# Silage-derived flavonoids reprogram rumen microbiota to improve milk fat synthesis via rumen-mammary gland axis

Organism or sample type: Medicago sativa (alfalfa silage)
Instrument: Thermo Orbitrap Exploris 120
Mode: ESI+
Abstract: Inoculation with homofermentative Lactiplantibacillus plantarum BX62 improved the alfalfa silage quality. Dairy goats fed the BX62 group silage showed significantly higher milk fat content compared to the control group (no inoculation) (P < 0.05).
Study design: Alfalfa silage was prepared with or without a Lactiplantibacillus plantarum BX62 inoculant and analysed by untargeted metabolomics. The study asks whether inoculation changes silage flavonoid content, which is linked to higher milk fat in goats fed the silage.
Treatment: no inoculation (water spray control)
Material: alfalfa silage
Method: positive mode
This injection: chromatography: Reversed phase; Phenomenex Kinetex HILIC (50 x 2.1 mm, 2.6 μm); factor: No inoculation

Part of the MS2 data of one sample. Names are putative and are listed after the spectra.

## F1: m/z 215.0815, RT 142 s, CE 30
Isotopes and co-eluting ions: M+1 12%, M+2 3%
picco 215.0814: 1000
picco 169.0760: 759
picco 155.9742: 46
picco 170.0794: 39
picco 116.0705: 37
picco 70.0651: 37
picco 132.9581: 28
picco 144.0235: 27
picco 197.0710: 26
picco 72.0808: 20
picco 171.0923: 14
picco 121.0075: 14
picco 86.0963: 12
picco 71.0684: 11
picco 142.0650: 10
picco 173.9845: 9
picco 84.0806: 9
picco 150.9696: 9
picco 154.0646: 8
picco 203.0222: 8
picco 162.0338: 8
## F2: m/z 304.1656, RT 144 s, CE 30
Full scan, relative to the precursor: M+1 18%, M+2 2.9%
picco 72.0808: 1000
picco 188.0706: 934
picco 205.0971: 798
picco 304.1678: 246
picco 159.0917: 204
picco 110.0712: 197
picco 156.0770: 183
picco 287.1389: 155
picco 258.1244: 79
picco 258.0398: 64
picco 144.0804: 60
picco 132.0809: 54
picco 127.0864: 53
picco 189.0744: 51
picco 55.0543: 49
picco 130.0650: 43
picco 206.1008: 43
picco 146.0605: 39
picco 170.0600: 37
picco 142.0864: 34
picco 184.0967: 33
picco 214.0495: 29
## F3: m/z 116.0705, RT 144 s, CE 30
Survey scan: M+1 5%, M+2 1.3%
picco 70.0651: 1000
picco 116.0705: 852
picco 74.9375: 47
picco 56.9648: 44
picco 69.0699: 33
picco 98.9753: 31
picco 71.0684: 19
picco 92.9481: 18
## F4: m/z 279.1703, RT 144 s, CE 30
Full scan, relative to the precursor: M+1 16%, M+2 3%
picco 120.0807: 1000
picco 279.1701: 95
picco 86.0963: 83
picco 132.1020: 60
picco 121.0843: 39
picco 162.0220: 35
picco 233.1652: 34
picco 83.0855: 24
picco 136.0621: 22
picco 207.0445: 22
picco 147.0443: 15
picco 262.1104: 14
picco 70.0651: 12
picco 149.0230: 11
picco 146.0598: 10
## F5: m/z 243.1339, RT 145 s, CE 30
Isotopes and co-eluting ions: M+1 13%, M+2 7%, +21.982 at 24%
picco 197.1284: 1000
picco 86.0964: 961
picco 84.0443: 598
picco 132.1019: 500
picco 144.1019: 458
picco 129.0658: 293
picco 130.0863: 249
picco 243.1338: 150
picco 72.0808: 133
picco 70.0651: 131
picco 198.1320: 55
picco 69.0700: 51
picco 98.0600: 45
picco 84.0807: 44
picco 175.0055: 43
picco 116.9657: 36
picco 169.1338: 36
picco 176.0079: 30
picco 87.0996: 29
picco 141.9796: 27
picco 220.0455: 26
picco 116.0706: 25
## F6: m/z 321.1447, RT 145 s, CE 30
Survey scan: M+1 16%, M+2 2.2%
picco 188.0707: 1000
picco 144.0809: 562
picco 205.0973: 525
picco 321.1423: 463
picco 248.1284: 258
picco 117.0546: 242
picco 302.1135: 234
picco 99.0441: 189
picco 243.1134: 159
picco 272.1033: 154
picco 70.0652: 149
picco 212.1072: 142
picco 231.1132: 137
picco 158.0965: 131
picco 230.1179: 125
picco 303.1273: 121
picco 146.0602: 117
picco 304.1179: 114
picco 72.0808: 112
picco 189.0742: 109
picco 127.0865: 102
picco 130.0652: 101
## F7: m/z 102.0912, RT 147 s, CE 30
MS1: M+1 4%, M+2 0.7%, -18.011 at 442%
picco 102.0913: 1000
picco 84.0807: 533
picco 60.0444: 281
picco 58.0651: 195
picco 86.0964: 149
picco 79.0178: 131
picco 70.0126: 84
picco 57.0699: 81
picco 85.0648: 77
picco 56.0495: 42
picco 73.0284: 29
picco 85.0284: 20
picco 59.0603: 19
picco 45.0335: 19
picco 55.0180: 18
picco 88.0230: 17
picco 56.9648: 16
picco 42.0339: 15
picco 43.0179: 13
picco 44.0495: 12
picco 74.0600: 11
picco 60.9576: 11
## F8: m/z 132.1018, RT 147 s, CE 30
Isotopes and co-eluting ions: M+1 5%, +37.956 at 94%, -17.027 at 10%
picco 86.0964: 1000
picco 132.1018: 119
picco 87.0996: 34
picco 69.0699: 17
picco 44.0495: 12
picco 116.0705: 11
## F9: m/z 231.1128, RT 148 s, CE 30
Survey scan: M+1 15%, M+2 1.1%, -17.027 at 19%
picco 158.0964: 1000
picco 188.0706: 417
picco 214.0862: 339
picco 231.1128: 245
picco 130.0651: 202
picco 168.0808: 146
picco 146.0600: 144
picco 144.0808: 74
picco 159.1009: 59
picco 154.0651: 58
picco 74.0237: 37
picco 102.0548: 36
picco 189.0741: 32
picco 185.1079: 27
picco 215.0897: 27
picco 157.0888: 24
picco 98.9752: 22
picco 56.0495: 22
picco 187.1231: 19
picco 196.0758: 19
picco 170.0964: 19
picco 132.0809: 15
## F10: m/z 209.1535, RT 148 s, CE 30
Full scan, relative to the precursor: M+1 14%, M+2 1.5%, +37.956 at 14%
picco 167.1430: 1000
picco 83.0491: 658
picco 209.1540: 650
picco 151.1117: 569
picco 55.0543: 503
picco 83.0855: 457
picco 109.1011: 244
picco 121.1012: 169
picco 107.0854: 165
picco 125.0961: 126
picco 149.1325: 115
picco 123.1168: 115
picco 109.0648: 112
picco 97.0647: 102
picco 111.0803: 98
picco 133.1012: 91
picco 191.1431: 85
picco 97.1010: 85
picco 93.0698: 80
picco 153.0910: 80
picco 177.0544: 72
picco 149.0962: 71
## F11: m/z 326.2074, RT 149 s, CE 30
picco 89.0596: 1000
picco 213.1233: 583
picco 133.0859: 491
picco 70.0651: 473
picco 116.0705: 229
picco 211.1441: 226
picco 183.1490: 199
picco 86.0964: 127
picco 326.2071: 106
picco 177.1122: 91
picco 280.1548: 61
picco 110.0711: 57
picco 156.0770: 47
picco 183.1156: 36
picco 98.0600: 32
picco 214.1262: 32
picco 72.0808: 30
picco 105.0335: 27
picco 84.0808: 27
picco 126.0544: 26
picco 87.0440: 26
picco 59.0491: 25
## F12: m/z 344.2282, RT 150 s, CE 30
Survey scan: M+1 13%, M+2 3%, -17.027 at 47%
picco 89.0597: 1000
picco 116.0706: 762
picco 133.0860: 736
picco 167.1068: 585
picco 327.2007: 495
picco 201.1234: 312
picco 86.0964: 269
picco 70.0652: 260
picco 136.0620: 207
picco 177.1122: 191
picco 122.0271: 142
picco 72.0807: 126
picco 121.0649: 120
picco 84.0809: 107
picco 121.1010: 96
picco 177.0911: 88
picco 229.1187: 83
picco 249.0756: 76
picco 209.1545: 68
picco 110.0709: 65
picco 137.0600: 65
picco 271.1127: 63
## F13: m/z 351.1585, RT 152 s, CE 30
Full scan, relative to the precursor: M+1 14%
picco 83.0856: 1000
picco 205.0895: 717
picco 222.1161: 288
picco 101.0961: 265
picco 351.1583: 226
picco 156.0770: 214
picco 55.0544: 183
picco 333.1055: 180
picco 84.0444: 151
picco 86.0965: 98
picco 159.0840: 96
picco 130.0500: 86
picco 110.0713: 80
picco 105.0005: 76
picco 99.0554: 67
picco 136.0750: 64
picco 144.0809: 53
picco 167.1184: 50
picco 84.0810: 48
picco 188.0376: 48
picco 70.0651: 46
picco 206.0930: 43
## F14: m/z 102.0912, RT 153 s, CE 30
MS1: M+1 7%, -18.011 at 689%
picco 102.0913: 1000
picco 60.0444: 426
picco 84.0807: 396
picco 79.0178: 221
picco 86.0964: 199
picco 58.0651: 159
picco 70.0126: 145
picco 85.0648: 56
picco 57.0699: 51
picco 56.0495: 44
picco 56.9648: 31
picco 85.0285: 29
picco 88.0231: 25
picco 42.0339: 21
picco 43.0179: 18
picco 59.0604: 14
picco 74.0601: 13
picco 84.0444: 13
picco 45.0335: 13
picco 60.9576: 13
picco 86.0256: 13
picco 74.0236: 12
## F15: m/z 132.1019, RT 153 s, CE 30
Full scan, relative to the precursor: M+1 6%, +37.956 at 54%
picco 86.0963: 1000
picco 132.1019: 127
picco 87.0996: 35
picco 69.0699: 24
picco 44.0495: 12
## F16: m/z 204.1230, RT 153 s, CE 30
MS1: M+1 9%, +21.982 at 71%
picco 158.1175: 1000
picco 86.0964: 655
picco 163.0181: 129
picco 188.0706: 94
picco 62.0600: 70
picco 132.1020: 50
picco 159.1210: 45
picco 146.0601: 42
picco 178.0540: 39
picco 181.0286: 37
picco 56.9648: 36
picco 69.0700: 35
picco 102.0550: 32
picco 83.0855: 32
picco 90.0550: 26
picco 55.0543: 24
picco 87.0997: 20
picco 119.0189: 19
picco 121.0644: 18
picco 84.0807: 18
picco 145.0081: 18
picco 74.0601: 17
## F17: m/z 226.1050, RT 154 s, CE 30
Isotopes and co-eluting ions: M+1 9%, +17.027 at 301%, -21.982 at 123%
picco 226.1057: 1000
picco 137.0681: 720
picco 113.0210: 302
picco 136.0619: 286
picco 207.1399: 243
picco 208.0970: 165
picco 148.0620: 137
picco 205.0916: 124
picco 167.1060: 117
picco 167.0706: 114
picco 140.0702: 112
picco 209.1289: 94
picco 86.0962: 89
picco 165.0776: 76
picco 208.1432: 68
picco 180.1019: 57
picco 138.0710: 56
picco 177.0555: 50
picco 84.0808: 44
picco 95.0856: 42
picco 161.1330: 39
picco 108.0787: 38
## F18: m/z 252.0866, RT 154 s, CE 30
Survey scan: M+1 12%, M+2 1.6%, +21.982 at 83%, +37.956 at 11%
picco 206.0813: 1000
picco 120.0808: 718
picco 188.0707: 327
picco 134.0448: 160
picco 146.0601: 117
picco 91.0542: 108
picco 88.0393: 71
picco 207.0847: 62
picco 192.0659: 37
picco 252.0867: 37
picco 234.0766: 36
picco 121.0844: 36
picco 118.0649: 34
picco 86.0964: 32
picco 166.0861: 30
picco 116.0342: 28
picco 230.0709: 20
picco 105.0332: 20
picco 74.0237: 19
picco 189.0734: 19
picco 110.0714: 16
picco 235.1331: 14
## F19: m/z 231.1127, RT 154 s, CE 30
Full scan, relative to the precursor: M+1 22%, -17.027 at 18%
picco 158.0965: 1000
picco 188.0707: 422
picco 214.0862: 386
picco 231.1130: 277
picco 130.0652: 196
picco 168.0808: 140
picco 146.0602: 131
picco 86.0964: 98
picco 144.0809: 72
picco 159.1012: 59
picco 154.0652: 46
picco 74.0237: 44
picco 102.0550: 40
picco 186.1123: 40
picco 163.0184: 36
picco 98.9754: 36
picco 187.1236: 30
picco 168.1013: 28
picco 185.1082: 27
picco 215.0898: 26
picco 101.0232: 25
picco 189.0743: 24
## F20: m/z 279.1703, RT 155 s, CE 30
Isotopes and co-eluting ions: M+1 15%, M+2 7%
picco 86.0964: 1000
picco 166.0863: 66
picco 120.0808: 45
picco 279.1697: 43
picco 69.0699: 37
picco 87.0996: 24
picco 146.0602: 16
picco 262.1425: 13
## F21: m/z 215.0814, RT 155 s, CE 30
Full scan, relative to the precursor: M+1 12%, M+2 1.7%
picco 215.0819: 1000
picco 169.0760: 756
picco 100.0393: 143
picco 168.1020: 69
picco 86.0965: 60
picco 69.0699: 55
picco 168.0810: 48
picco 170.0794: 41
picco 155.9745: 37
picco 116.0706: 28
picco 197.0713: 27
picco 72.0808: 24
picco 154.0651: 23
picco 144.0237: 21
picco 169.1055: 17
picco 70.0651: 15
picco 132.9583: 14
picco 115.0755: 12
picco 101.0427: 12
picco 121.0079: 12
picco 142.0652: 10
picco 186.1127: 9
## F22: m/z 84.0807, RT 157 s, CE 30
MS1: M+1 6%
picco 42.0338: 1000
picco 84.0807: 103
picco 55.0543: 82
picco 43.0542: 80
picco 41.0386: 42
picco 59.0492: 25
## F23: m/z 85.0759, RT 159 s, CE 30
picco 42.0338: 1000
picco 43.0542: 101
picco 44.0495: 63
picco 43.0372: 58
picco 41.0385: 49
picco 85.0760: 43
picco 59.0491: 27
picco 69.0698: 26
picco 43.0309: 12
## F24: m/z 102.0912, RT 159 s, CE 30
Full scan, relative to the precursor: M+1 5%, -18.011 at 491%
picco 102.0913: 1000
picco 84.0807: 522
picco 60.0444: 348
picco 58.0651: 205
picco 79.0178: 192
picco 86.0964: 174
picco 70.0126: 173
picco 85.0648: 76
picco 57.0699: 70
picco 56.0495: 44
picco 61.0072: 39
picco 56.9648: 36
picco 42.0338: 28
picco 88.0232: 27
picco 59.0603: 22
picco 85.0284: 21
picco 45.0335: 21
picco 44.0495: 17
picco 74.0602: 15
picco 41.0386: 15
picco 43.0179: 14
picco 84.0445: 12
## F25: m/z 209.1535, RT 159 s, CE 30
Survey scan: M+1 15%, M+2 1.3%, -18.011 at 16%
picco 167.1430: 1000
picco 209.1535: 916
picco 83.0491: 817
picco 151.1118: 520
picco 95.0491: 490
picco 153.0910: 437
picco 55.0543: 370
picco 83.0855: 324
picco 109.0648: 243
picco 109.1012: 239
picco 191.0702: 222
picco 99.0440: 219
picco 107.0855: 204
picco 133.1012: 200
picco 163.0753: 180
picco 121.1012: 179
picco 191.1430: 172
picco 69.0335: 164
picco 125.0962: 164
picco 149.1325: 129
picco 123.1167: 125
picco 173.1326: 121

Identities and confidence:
F1 (215.0815): Ion C12H11N2O2+, likely [M+H]+ of C12H10N2O2; structure open. Confidence 0.89.
Candidates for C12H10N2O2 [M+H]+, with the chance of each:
  4,9-dihydro-3H-pyrido[3,4-b]indole-3-carboxylic acid, O=C(O)C1Cc2c([nH]c3ccccc23)C=N1: 46%
  2,3-dihydro-1H-perimidine-2-carboxylic acid, O=C(O)C1Nc2cccc3cccc(c23)N1: 4%
  other: 50%
Peak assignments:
  215.0814: C12H11N2O2+ (precursor)
  169.0760: C11H9N2+
F2 (304.1656): [M+H]+ of Val-trp (C16H21N3O3); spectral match. [nH]1cc(CC(NC(=O)C(N)C(C)C)C(=O)O)c2ccccc12 Regioisomers cannot be ruled out by MS2. Class: Organic acids and derivatives > Carboxylic acids and derivatives.
Peak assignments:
  304.1678: C16H22N3O3+ (precursor)
  287.1389: C16H19N2O3+
  205.0971: C11H13N2O2+ from *NC(Cc1c[nH]c2ccccc12)C(=O)O
  188.0706: C11H10NO2+ from *C(Cc1c[nH]c2ccccc12)C(=O)O
  170.0600: C11H8NO+
  159.0917: C10H11N2+ tryptophan immonium
  156.0770: C6H10N3O2+
  146.0605: C9H8NO+
  144.0804: C10H10N+
  132.0809: C9H10N+ from *Cc1c[nH]c2ccccc12
  130.0650: C9H8N+ indolylmethyl (quinolinium)
  127.0864: C6H11N2O+
  110.0712: C5H8N3+
  72.0808: C4H10N+ valine immonium
  55.0543: C4H7+
F3 (116.0705): Composition C5H10NO2+; not identified further. Likely class: Carboxylic acids and derivatives. Possibly formed in the source.
Peak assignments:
  116.0705: C5H10NO2+ (precursor)
  70.0651: C4H8N+
F4 (279.1703): Neutral formula C15H22N2O3 ([M+H]+); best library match H-Phe-Leu-OH, SMILES CC(C)CC(NC(=O)C(N)Cc1ccccc1)C(=O)O. Could also be Phenylalanylisoleucine (CCC(C)C(NC(=O)C(N)Cc1ccccc1)C(=O)O). Class: Organic acids and derivatives > Carboxylic acids and derivatives.
Peak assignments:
  279.1701: C15H23N2O3+ (precursor)
  233.1652: C14H21N2O+
  132.1020: C6H14NO2+
  120.0807: C8H10N+
  86.0963: C5H12N+
F5 (243.1339): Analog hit: Pyroglutamylvaline | CC(C)C(NC(=O)C1CCC(=O)N1)C(=O)O | [M+H]+ | delta +14.0157 | +CH2. Formula C11H18N2O4, [M+H]+. Suggests one more CH2 (methylated form or homolog). The formula is firmer than the structure.
Peak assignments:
  243.1338: C11H19N2O4+ (precursor)
  197.1284: C10H17N2O2+
  169.1338: C9H17N2O+
  132.1019: C6H14NO2+
  130.0863: C6H12NO2+
  129.0658: C5H9N2O2+
  116.0706: C5H10NO2+
  98.0600: C5H8NO+
  86.0964: C5H12N+
  84.0807: C5H10N+
  84.0443: C4H6NO+
  72.0808: C4H10N+
  70.0651: C4H8N+
  69.0700: C5H9+
F6 (321.1447): Ion C16H21N2O5+, likely [M+H]+ of C16H20N2O5; structure open.
Candidates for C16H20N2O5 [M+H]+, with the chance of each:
  NC(Cc1cn(C2CC(O)C(CO)O2)c2ccccc12)C(=O)O (in silico): 17%
  other: 83%
Peak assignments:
  321.1423: C16H21N2O5+ (precursor)
  304.1179: C16H18NO5+
  248.1284: C14H18NO3+
  243.1134: C14H15N2O2+
  231.1132: C13H15N2O2+
  230.1179: C14H16NO2+
  212.1072: C14H14NO+
  205.0973: C11H13N2O2+
  188.0707: C11H10NO2+
  158.0965: C11H12N+
  146.0602: C9H8NO+
  144.0809: C10H10N+
  130.0652: C9H8N+
  127.0865: C6H11N2O+
  117.0546: C5H9O3+
  99.0441: C5H7O2+
  72.0808: C4H10N+
  70.0652: C4H8N+
F7 (102.0912): Composition C5H12NO+; not identified further.
Peak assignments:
  102.0913: C5H12NO+ (precursor)
  85.0648: C5H9O+
  84.0807: C5H10N+
  60.0444: C2H6NO+
  58.0651: C3H8N+
  57.0699: C4H9+
  56.0495: C3H6N+
F8 (132.1018): Ion C6H14NO2+, likely [M+H]+ of C6H13NO2; structure open. Likely class: Carboxylic acids and derivatives. Confidence 0.99.
Candidates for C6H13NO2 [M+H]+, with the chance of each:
  2-(propylamino)propanoic acid, CCCNC(C)C(=O)O: 7%
  Leucine, CC(C)CC(N)C(=O)O: 7%
  other: 86%
Peak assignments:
  132.1018: C6H14NO2+ (precursor)
  86.0964: C5H12N+
F9 (231.1128): Putatively Tetrahydroharman-3-carboxylic acid (C13H14N2O2, [M+H]+): CC1NC(C(=O)O)Cc2c1[nH]c1ccccc21 Regioisomers cannot be ruled out by MS2. Compound class: Alkaloids and derivatives / Harmala alkaloids.
Peak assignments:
  231.1128: C13H15N2O2+ (precursor)
  214.0862: C13H12NO2+
  196.0758: C13H10NO+
  188.0706: C11H10NO2+
  187.1231: C12H15N2+
  185.1079: C12H13N2+
  170.0964: C12H12N+
  168.0808: C12H10N+
  158.0964: C11H12N+
  154.0651: C11H8N+
  146.0600: C9H8NO+
  144.0808: C10H10N+
  132.0809: C9H10N+
  130.0651: C9H8N+ indolylmethyl (quinolinium)
  102.0548: C4H8NO2+
  74.0237: C2H4NO2+
  56.0495: C3H6N+
F10 (209.1535): Composition C13H21O2+; not identified further. Confidence 1.00.
Peak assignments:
  209.1540: C13H21O2+ (precursor)
  191.1431: C13H19O+
  167.1430: C11H19O+
  153.0910: C9H13O2+
  151.1117: C10H15O+
  149.1325: C11H17+
  149.0962: C10H13O+
  133.1012: C10H13+
  125.0961: C8H13O+
  123.1168: C9H15+
  121.1012: C9H13+
  111.0803: C7H11O+
  109.1011: C8H13+
  109.0648: C7H9O+
  107.0854: C8H11+
  97.1010: C7H13+
  97.0647: C6H9O+
  93.0698: C7H9+
  83.0855: C6H11+
  83.0491: C5H7O+
  55.0543: C4H7+
F11 (326.2074): Ion C16H28N3O4+, likely [M+H]+ of C16H27N3O4; structure open. Likely class: Polypeptides.
Candidates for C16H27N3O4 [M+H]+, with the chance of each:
  Ile-Pro-Pro, CCC(C)C(N)C(=O)N1CCCC1C(=O)N1CCCC1C(=O)O: 22%
  Leu-Pro-Pro, CC(C)CC(N)C(=O)N1CCCC1C(=O)N1CCCC1C(=O)O: 14%
  other: 64%
Peak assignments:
  326.2071: C16H28N3O4+ (precursor)
  280.1548: C15H22NO4+
  213.1233: C10H17N2O3+
  211.1441: C11H19N2O2+
  183.1490: C10H19N2O+
  156.0770: C6H10N3O2+
  116.0705: C5H10NO2+
  110.0711: C5H8N3+
  86.0964: C5H12N+
  70.0651: C4H8N+
F12 (344.2282): Composition C14H34NO8+; not identified further. Likely class: Organooxygen compounds. Confidence 1.00.
Peak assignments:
  327.2007: C14H31O8+
  209.1545: C13H21O2+
  177.1122: C8H17O4+
  177.0911: C11H13O2+
  167.1068: C10H15O2+
  137.0600: C8H9O2+
  133.0860: C6H13O3+
  121.1010: C9H13+
  121.0649: C8H9O+
  89.0597: C4H9O2+
F13 (351.1585): Ion C14H27N2O6S+, likely [M+H]+ of C14H26N2O6S; structure open. Likely class: Carboxylic acids and derivatives. Confidence 0.97.
Peak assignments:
  351.1583: C14H27N2O6S+ (precursor)
  222.1161: C9H20NO3S+
  205.0895: C9H17O3S+
  188.0376: C7H10NO3S+
  167.1184: C9H15N2O+
  159.0840: C8H15OS+
  144.0809: C10H10N+
  136.0750: C8H10NO+
  130.0500: C5H8NO3+
  105.0005: C3H5O2S+
  101.0961: C6H13O+
  99.0554: C4H7N2O+
  86.0965: C5H12N+
  84.0810: C5H10N+
  84.0444: C4H6NO+
  83.0856: C6H11+
  70.0651: C4H8N+
  55.0544: C4H7+
F14 (102.0912): Composition C5H12NO+; not identified further. Confidence 0.98.
Peak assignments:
  102.0913: C5H12NO+ (precursor)
  85.0648: C5H9O+
  84.0807: C5H10N+
  60.0444: C2H6NO+
  58.0651: C3H8N+
  57.0699: C4H9+
  56.0495: C3H6N+
  43.0179: C2H3O+
  42.0339: C2H4N+
F15 (132.1019): Ion C6H14NO2+, likely [M+H]+ of C6H13NO2; structure open. Likely class: Carboxylic acids and derivatives.
Candidates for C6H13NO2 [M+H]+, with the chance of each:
  Leucine, CC(C)CC(N)C(=O)O: 14%
  Isoleucine, CCC(C)C(N)C(=O)O: 8%
  other: 78%
Peak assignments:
  132.1019: C6H14NO2+ (precursor)
  86.0963: C5H12N+
F16 (204.1230): Composition C9H18NO4+; not identified further. Likely class: Carboxylic acids and derivatives. Confidence 1.00.
Peak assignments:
  158.1175: C8H16NO2+
  132.1020: C6H14NO2+
  86.0964: C5H12N+
  62.0600: C2H8NO+
F17 (226.1050): Ion C9H17NNaO4+, likely [M+Na]+ of C9H17NO4; structure open. Likely class: Carboxylic acids and derivatives. This ion alone may not settle the call.
Peak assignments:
  226.1057: C9H17NNaO4+ (precursor)
  167.0706: C9H11O3+
  140.0702: C7H10NO2+
  113.0210: C3H6NaO3+
  108.0787: C5H11NNa+
  95.0856: C7H11+
  86.0962: C5H12N+
  84.0808: C5H10N+
F18 (252.0866): Ion C12H14NO5+, likely [M+H]+ of C12H13NO5; structure open. Likely class: Carboxylic acids and derivatives. Confidence 0.98.
Candidates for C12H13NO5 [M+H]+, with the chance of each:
  n-carboxyacetyl-d-phenylalanine, O=C(O)CC(=O)NC(Cc1ccccc1)C(=O)O: 32%
  other: 68%
Peak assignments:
  252.0867: C12H14NO5+ (precursor)
  206.0813: C11H12NO3+
  188.0707: C11H10NO2+
  146.0601: C9H8NO+
  134.0448: C4H8NO4+
  120.0808: C8H10N+
  91.0542: C7H7+
  88.0393: C3H6NO2+
F19 (231.1127): [M+H]+ of Tetrahydroharman-3-carboxylic acid (C13H14N2O2); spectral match. CC1NC(C(=O)O)Cc2c1[nH]c1ccccc21. (Harmala alkaloids).
Peak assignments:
  231.1130: C13H15N2O2+ (precursor)
  214.0862: C13H12NO2+
  188.0707: C11H10NO2+
  187.1236: C12H15N2+
  185.1082: C12H13N2+
  168.0808: C12H10N+
  158.0965: C11H12N+
  154.0652: C11H8N+
  146.0602: C9H8NO+
  144.0809: C10H10N+
  130.0652: C9H8N+ indolylmethyl (quinolinium)
  102.0550: C4H8NO2+
  74.0237: C2H4NO2+
F20 (279.1703): H-Leu-Phe-OH, C15H22N2O3, [M+H]+, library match (level 2). SMILES c1ccc(CC(NC(=O)C(N)CC(C)C)C(=O)O)cc1 No standard was run, so an isomer is possible. Class: Organic acids and derivatives / Carboxylic acids and derivatives.
Peak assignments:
  279.1697: C15H23N2O3+ (precursor)
  166.0863: C9H12NO2+
  120.0808: C8H10N+
  86.0964: C5H12N+
  69.0699: C5H9+
F21 (215.0814): Ion C12H11N2O2+, likely [M+H]+ of C12H10N2O2; structure open.
Candidates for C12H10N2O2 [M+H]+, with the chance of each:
  4,9-dihydro-3H-pyrido[3,4-b]indole-3-carboxylic acid, O=C(O)C1Cc2c([nH]c3ccccc23)C=N1: 49%
  other: 51%
Peak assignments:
  215.0819: C12H11N2O2+ (precursor)
  169.0760: C11H9N2+
  100.0393: C4H6NO2+
F22 (84.0807): Composition C5H10N+; not identified further. Likely class: Organonitrogen compounds. Possibly formed in the source. Confidence 0.99.
Peak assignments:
  84.0807: C5H10N+ (precursor)
  55.0543: C4H7+
  43.0542: C3H7+
  42.0338: C2H4N+
  41.0386: C3H5+
F23 (85.0759): Ion C4H9N2+, likely [M+H]+ of C4H8N2; structure open. Confidence 0.92.
Peak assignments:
  85.0760: C4H9N2+ (precursor)
  44.0495: C2H6N+
  43.0542: C3H7+
  42.0338: C2H4N+
  41.0385: C3H5+
F24 (102.0912): Composition C5H12NO+; not identified further. Confidence 0.98.
Peak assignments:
  102.0913: C5H12NO+ (precursor)
  85.0648: C5H9O+
  84.0807: C5H10N+
  60.0444: C2H6NO+
  58.0651: C3H8N+
  57.0699: C4H9+
  56.0495: C3H6N+
  45.0335: C2H5O+
  42.0338: C2H4N+
F25 (209.1535): Composition C13H21O2+; not identified further.
Peak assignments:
  209.1535: C13H21O2+ (precursor)
  191.1430: C13H19O+
  173.1326: C13H17+
  167.1430: C11H19O+
  153.0910: C9H13O2+
  151.1118: C10H15O+
  149.1325: C11H17+
  133.1012: C10H13+
  125.0962: C8H13O+
  123.1167: C9H15+
  121.1012: C9H13+
  109.1012: C8H13+
  109.0648: C7H9O+
  107.0855: C8H11+
  99.0440: C5H7O2+
  95.0491: C6H7O+
  83.0855: C6H11+
  83.0491: C5H7O+
  69.0335: C4H5O+
  55.0543: C4H7+
